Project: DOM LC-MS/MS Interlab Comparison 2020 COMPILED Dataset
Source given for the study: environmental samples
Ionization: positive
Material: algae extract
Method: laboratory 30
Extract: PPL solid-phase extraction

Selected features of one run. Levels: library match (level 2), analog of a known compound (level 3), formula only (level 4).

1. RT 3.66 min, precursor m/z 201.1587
strong (>30%): 72.044 [C3H6NO+] 201.159 [precursor]
medium (5-30%): 98.096 [C6H12N+] 104.070 [C4H10NO2+] 156.137 [C9H18NO+] 169.132 [C9H17N2O+]
weak (<5%): 87.044 [C4H7O2+] 115.122 [C6H15N2+] 129.090
Result: Ion C10H21N2O2+, likely [M+H]+ of C10H20N2O2; structure open. (p = 0.77)

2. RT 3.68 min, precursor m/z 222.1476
strong (>30%): 204.137 [C13H18NO+] 222.147 [precursor]
medium (5-30%): 58.065 [C3H8N+] 119.049 [C8H7O+] 178.122 [C11H16NO+]
weak (<5%): 91.054 106.065 122.096 [C8H12N+] 135.043 [C8H7O2+] 136.111 162.127 163.038 163.074 [C10H11O2+] 176.143 [C12H18N+] 190.121 [C12H16NO+] 204.101
Result: Ion formula C13H20NO2+; adduct and structure open. (p = 0.99)

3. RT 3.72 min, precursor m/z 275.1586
strong (>30%): 86.096 [C5H12N+] 146.117 [C7H16NO2+]
medium (5-30%): 84.044 [C4H6NO+] 130.049 [C5H8NO3+] 198.111 [C10H16NO3+] 212.127 [C11H18NO3+] 258.132 [C12H20NO5+] 275.158 [precursor]
weak (<5%): 184.132 [C10H18NO2+]
Result: Level 3: related to the [M+H]+ ion of gamma-Glutamylleucine, CC(C)CC(N=C(O)CCC(N)C(=O)O)C(=O)O, with +CH2 (+14.0157 Da). So [M+H]+ of C12H22N2O5. Likely change: one more CH2 (methylated form or homolog).

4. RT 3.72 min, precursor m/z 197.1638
strong (>30%): 179.153 [C11H19N2+] 197.164 [precursor]
medium (5-30%): 58.065 [C3H8N+] 70.065 [C4H8N+] 96.080 [C6H10N+] 109.075 [C6H9N2+] 110.096 [C7H12N+] 126.127 [C8H16N+] 152.106 [C9H14NO+] 180.101 183.112
weak (<5%): 137.095 154.122 165.138 [C10H17N2+] 179.104 180.157
Result: Ion formula C11H21N2O+; adduct and structure open. (p = 0.98)

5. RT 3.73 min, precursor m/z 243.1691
strong (>30%): 86.096 [C5H12N+] 112.111 [C7H14N+] 130.086 [C6H12NO2+] 172.132 [C9H18NO2+] 243.169 [precursor]
medium (5-30%): 70.065 [C4H8N+] 123.080 [C8H11O+] 183.148 [C10H19N2O+]
weak (<5%): 69.070 [C5H9+] 95.085 114.054 119.085 126.127 137.095 161.095 [C11H13O+] 165.090 207.100 207.136
Result: Ion C12H23N2O3+, likely [M+H]+ of C12H22N2O3; structure open. (p = 0.93)

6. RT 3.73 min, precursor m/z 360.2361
strong (>30%): 174.112 [C8H16NO3+] 360.236 [precursor]
medium (5-30%): 88.075 [C4H10NO+] 100.075 [C5H10NO+] 130.086 [C6H12NO2+] 138.090 [C8H12NO+] 144.065 [C6H10NO3+] 156.101 [C8H14NO2+] 172.132 [C9H18NO2+] 184.132 [C10H18NO2+] 202.143 [C10H20NO3+] 270.168 [C14H24NO4+] 288.178 342.226 [C18H32NO5+]
weak (<5%): 112.075 154.122 252.158 324.215 [C18H30NO4+]
Result: Ion C18H34NO6+, likely [M+H]+ of C18H33NO6; structure open. (p = 0.86)

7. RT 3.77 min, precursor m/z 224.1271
strong (>30%): 165.054 [C9H9O3+] 224.126 [precursor]
medium (5-30%): 58.065 [C3H8N+] 60.081 [C3H10N+] 93.069 [C7H9+] 121.064 [C8H9O+]
weak (<5%): 79.054 [C6H7+] 91.054 [C7H7+] 119.048 [C8H7O+] 121.028 155.973 166.122 [C10H16NO+] 182.902 195.156 200.971 206.115 206.153 207.157
Result: Ion formula C12H18NO3+; adduct and structure open. (p = 1.00)

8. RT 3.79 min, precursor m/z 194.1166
strong (>30%): 194.117 [precursor]
medium (5-30%): 58.065 [C3H8N+] 135.043 [C8H7O2+] 166.122 [C10H16NO+] 176.106 [C11H14NO+] 176.142
weak (<5%): 89.059 131.085 134.059 [C8H8NO+] 135.079 [C9H11O+] 141.970 148.074 [C9H10NO+] 148.111 [C10H14N+] 149.058 [C9H9O2+] 164.106 [C10H14NO+] 166.085 [C9H12NO2+] 170.972 176.070
Result: Ion formula C11H16NO2+; adduct and structure open. (p = 0.96)

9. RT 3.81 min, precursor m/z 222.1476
strong (>30%): 222.147 [precursor]
medium (5-30%): 58.065 [C3H8N+] 119.048 [C8H7O+] 162.127 [C11H16N+] 178.122 [C11H16NO+] 190.122 [C12H16NO+] 204.137 [C13H18NO+]
weak (<5%): 60.081 [C3H10N+] 91.054 [C7H7+] 108.080 [C7H10N+] 135.043 [C8H7O2+] 163.038 163.074 [C10H11O2+] 176.105 [C11H14NO+] 176.142 [C12H18N+] 190.086 199.996 204.099
Result: Ion formula C13H20NO2+; adduct and structure open. (p = 0.98)

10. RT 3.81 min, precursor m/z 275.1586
strong (>30%): 86.096 [C5H12N+] 146.117 [C7H16NO2+]
medium (5-30%): 84.044 [C4H6NO+] 88.075 130.049 [C5H8NO3+] 198.112 [C10H16NO3+] 212.126 [C11H18NO3+] 215.080 258.132 [C12H20NO5+] 275.156 [precursor]
weak (<5%): 72.080 132.101 [C6H14NO2+] 184.132 [C10H18NO2+] 210.949 240.128
Result: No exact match. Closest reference: gamma-Glutamylleucine, CC(C)CC(N=C(O)CCC(N)C(=O)O)C(=O)O ([M+H]+ 261.1445), shifted by +14.0157 (+CH2). So [M+H]+ of C12H22N2O5. Likely change: one more CH2 (methylated form or homolog). The scaffold is a hypothesis.

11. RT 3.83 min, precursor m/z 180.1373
strong (>30%): 162.127 [C11H16N+] 180.137 [precursor]
medium (5-30%): 111.968 120.080 [C8H10N+] 135.080 [C9H11O+] 152.106 [C9H14NO+] 157.973 162.091 163.121
weak (<5%): 70.941 93.069 105.033 107.085 121.064 129.978 134.096 163.074 174.984
Result: Ion formula C11H18NO+; adduct and structure open. (p = 1.00)

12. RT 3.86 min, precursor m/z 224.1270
strong (>30%): 165.054 [C9H9O3+] 224.127 [precursor]
medium (5-30%): 58.065 [C3H8N+] 60.081 [C3H10N+] 79.054 [C6H7+] 93.069 [C7H9+] 121.064 [C8H9O+] 193.141
weak (<5%): 91.054 [C7H7+] 119.048 [C8H7O+] 155.974 165.109 177.956 194.116 [C11H16NO2+] 200.971 206.116 [C12H16NO2+] 206.153 207.135
Result: Ion formula C12H18NO3+; adduct and structure open. (p = 1.00)

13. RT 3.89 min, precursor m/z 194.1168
strong (>30%): 194.116 [precursor]
medium (5-30%): 58.065 [C3H8N+] 110.059 [C6H8NO+] 120.080 [C8H10N+] 135.043 [C8H7O2+]
weak (<5%): 89.059 92.049 [C6H6N+] 134.059 [C8H8NO+] 135.080 [C9H11O+] 141.969 148.075 [C9H10NO+] 149.059 [C9H9O2+] 166.122 [C10H16NO+] 170.972 176.070 176.106 [C11H14NO+] 176.142 177.089
Result: Ion formula C11H16NO2+; adduct and structure open. (p = 0.99)

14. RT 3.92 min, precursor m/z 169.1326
strong (>30%): 81.069 [C6H9+] 109.064 [C7H9O+] 152.106 [C9H14NO+] 169.133 [precursor]
medium (5-30%): 67.054 [C5H7+] 69.070 [C5H9+] 86.955 95.085 [C7H11+] 96.044 [C5H6NO+] 107.085 [C8H11+] 109.101 [C8H13+] 123.080 [C8H11O+] 123.116 127.075 128.018 137.059 146.029 151.122 [C9H15N2+]
Result: Best ion formula, uncertain: C9H17N2O+. (p = 0.88)

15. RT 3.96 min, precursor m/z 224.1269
strong (>30%): 165.054 [C9H9O3+] 224.127 [precursor]
medium (5-30%): 58.065 [C3H8N+] 60.081 [C3H10N+] 79.054 [C6H7+] 93.069 [C7H9+] 121.064 [C8H9O+]
weak (<5%): 91.054 [C7H7+] 119.049 [C8H7O+] 124.075 155.974 164.069 [C9H10NO2+] 177.955 178.121 192.101 [C11H14NO2+] 200.971 206.116 [C12H16NO2+] 206.153
Result: Ion formula C12H18NO3+; adduct and structure open. (p = 1.00)

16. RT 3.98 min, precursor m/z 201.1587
strong (>30%): 201.159 [precursor]
medium (5-30%): 124.111 [C8H14N+] 152.106 [C9H14NO+] 169.133 [C9H17N2O+] 170.117 [C9H16NO2+]
weak (<5%): 79.054 [C6H7+] 81.070 82.065 95.085 107.085 [C8H11+] 111.043 114.091 119.085 123.080 [C8H11O+] 137.095 [C9H13O+] 151.074 183.148 [C10H19N2O+] 184.132 [C10H18NO2+]
Result: Ion formula C10H21N2O2+; adduct and structure open. (p = 0.99)

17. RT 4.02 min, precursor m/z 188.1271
strong (>30%): 83.085 [C6H11+]
medium (5-30%): 55.054 [C4H7+] 107.085 [C8H11+] 125.095 [C8H13O+] 171.101 [C9H15O3+]
weak (<5%): 84.088
Result: Ion C9H18NO3+, likely [M+NH4]+ of C9H14O3; structure open. (p = 0.86)

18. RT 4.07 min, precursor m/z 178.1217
strong (>30%): 119.048 [C8H7O+] 178.122 [precursor]
medium (5-30%): 58.065 [C3H8N+] 91.054 [C7H7+] 160.075 162.054
weak (<5%): 59.073 88.021 119.085 120.052 132.080 [C9H10N+] 133.100 134.059 [C8H8NO+] 136.075 150.090 161.095 164.039
Result: Ion formula C11H16NO+; adduct and structure open. (p = 1.00).
Chance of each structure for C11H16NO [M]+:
(3-formylphenyl)methyl-trimethylazanium, C[N+](C)(C)Cc1cccc(C=O)c1 9%
(2-formylphenyl)methyl-trimethylazanium, C[N+](C)(C)Cc1ccccc1C=O 9%
trimethyl(phenacyl)azanium, C[N+](C)(C)CC(=O)c1ccccc1 9%
(4-formylphenyl)methyl-trimethylazanium, C[N+](C)(C)Cc1ccc(C=O)cc1 4%
other 69%

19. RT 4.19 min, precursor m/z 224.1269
strong (>30%): 165.054 [C9H9O3+] 224.127 [precursor]
medium (5-30%): 58.064 [C3H8N+] 60.080 [C3H10N+] 79.053 [C6H7+] 93.069 [C7H9+] 121.064 [C8H9O+]
weak (<5%): 58.067 91.054 [C7H7+] 119.049 [C8H7O+] 155.973 164.069 [C9H10NO2+] 182.901 200.971 201.096 206.116 [C12H16NO2+] 206.153 219.106
Result: Ion formula C12H18NO3+; adduct and structure open. (p = 1.00)

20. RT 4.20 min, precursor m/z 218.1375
strong (>30%): 155.106 [C9H15O2+]
medium (5-30%): 95.085 [C7H11+] 97.064 [C6H9O+] 113.096 [C7H13O+] 115.075 [C6H11O2+] 127.039 143.070 [C7H11O3+] 151.075 [C9H11O2+] 183.100 [C10H15O3+] 194.972 200.028 200.069 201.111 [C10H17O4+]
weak (<5%): 71.049 123.080 [C8H11O+] 137.096 172.033 212.981
Result: Ion formula C10H20NO4+; adduct and structure open. (p = 1.00)

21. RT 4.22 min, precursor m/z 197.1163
strong (>30%): 107.085 [C8H11+] 133.101 [C10H13+] 135.116 [C10H15+] 179.106 [C11H15O2+] 197.116 [precursor]
medium (5-30%): 93.069 [C7H9+] 151.111 [C10H15O+] 161.095 [C11H13O+]
weak (<5%): 91.054 [C7H7+] 95.049 [C6H7O+] 105.069 [C8H9+] 109.064 [C7H9O+] 109.101 [C8H13+] 119.085 [C9H11+] 121.064 [C8H9O+] 137.059 [C8H9O2+] 137.095 [C9H13O+] 179.152
Result: [M+H]+ of Loliolide (C11H16O3); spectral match. O1C(=O)C=C2C(C)(C)CC(O)CC12C No standard was run, so an isomer is possible.

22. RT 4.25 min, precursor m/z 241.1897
strong (>30%): 99.044 [C5H7O2+] 101.107 [C5H13N2+] 125.095 [C8H13O+] 241.190 [precursor]
medium (5-30%): 71.049 [C4H7O+] 107.085 [C8H11+] 123.080 [C8H11O+] 141.090 [C8H13O2+] 143.106 [C8H15O2+]
weak (<5%): 81.069 83.049 95.085 [C7H11+] 223.180
Result: Best ion formula, uncertain: C13H25N2O2+. (p = 0.81)

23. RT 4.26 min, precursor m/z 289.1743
strong (>30%): 86.096 [C5H12N+] 146.117 [C7H16NO2+]
medium (5-30%): 84.044 [C4H6NO+] 144.065 [C6H10NO3+] 212.127 [C11H18NO3+] 272.148 [C13H22NO5+] 289.174 [precursor]
weak (<5%): 116.070 [C5H10NO2+] 156.065 184.132
Result: Ion C13H25N2O5+, likely [M+H]+ of C13H24N2O5; structure open. (p = 1.00).
Chance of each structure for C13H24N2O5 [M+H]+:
COC(=O)C(N)CCC(=O)NC(CC(C)C)C(=O)OC (in silico) 13%
other 87%

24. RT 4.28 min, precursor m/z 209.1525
strong (>30%): 71.049 [C4H7O+] 99.044 [C5H7O2+] 99.080 [C6H11O+] 123.080 [C8H11O+] 125.095 [C8H13O+] 133.100 [C10H13+] 151.111 [C10H15O+]
medium (5-30%): 69.033 [C4H5O+] 85.064 [C5H9O+] 93.069 [C7H9+] 107.085 [C8H11+] 109.101 [C8H13+] 121.101 [C9H13+] 135.080 [C9H11O+] 149.132 [C11H17+] 153.090 [C9H13O2+] 173.132 [C13H17+] 191.162
Result: Ion formula C13H21O2+; adduct and structure open. (p = 1.00)

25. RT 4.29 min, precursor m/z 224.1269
strong (>30%): 165.054 [C9H9O3+] 224.127 [precursor]
medium (5-30%): 58.065 [C3H8N+] 60.081 [C3H10N+] 79.054 [C6H7+] 93.069 [C7H9+] 121.064 [C8H9O+] 206.153
weak (<5%): 91.054 101.949 119.048 155.974 156.982 161.095 164.069 182.902 200.971 206.117 [C12H16NO2+]
Result: Ion formula C12H18NO3+; adduct and structure open. (p = 1.00)

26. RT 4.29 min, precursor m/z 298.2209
strong (>30%): 59.049 [C3H7O+] 103.075 [C5H11O2+] 147.101 [C7H15O3+]
medium (5-30%): 165.111 [C7H17O4+] 205.142 [C10H21O4+] 281.194 [C13H29O6+]
weak (<5%): 89.059 117.090
Result: Ion C13H32NO6+, likely [M+NH4]+ of C13H28O6; structure open. Likely class: Organooxygen compounds. (p = 0.97).
Chance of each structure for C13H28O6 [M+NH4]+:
COCCOCCCOCCOCCOCCOC (in silico) 9%
OCCCOCCCOCCCOCCOCCO (in silico) 3%
other 88%

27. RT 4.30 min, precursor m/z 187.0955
strong (>30%): 109.064 [C7H9O+] 137.059 [C8H9O2+]
medium (5-30%): 81.069 [C6H9+] 109.101 [C8H13+] 127.075 [C7H11O2+]
weak (<5%): 93.069 111.043 127.111 139.075 155.069 156.101 173.080
Result: Ion C9H15O4+, likely [M+H]+ of C9H14O4; structure open. (p = 0.97)

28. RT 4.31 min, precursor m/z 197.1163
strong (>30%): 107.085 [C8H11+] 133.100 [C10H13+] 135.116 [C10H15+] 179.106 [C11H15O2+] 197.116 [precursor]
medium (5-30%): 93.069 [C7H9+] 105.069 [C8H9+] 109.064 [C7H9O+] 109.101 [C8H13+] 119.085 [C9H11+] 137.059 [C8H9O2+] 137.095 [C9H13O+] 151.111 [C10H15O+] 161.095 [C11H13O+] 165.054 179.153
weak (<5%): 91.054 [C7H7+] 121.064 [C8H9O+]
Result: Level 2: Loliolide | C11H16O3 | [M+H]+ | C1(=O)C=C2C(C)(C)CC(O)CC2(C)O1

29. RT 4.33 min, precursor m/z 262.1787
strong (>30%): 244.168 [C16H22NO+] 262.180 [precursor]
medium (5-30%): 216.174 [C15H22N+] 226.158 [C16H20N+] 230.136
weak (<5%): 148.075 186.127 [C13H16N+] 202.158
Result: Ion C16H24NO2+, likely [M+H]+ of C16H23NO2; structure open. (p = 0.87)
